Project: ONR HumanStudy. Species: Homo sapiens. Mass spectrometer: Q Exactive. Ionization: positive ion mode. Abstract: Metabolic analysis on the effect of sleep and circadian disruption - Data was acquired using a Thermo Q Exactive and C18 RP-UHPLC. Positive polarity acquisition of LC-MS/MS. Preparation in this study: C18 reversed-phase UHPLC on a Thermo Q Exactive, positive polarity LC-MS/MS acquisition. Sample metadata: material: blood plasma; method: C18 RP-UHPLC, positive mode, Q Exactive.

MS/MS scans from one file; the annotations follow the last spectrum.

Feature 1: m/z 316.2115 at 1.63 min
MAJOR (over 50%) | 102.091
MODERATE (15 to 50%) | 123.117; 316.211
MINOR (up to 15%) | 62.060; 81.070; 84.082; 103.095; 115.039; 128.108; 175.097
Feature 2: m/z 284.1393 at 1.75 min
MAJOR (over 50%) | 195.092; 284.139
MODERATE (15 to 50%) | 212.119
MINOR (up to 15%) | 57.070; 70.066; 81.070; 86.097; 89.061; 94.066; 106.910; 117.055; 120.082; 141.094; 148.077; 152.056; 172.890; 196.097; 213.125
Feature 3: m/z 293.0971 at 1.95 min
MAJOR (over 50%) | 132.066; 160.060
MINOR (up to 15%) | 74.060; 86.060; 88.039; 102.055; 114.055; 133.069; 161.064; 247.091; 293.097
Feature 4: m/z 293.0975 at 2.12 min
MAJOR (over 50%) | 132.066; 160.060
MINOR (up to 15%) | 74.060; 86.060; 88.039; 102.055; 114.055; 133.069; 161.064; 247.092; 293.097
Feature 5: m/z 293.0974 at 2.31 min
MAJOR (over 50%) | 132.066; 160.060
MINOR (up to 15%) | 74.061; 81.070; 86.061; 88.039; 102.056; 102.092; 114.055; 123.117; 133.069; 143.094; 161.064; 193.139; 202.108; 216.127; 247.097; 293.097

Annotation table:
1 (316.2115): Main product ions: 123.117 C9H15+, 102.091 C5H12NO+, 81.070 C6H9+, 62.060 C2H8NO+. Ion C16H30NO5+, likely [M+H]+ of C16H29NO5; structure open. Class: Fatty Acyls. Confidence 0.91.
Candidates for C16H29NO5 [M+H]+, with the chance of each: COC(=O)CCC(=O)OCCN1C(C)(C)CC(O)CC1(C)C (0.11); CC1(C)CC(OC(=O)CCCC(=O)O)CC(C)(C)N1CCO (in silico) (0.03); COC(=O)CCC(=O)OC1CC(C)(C)N(CCO)C(C)(C)C1 (in silico) (0.03); something else (0.83)
2 (284.1393): The ion is C16H18N3O2+. Confidence 0.97.
3 (293.0971): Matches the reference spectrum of EDTA. Formula C10H16N2O8, ion [M+H]+, structure O=C(O)CN(CCN(CC(=O)O)CC(=O)O)CC(=O)O.
4 (293.0975): C10H16N2O8, seen as [M+H]+. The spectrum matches EDTA, O=C(O)CN(CCN(CC(=O)O)CC(=O)O)CC(=O)O (MSI level 2).
5 (293.0974): Peaks explained: 160.060 C6H10NO4+, 132.066 C5H10NO3+, 114.055 C5H8NO2+. C10H16N2O8, seen as [M+H]+. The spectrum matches EDTA, O=C(O)CN(CCN(CC(=O)O)CC(=O)O)CC(=O)O (MSI level 2).
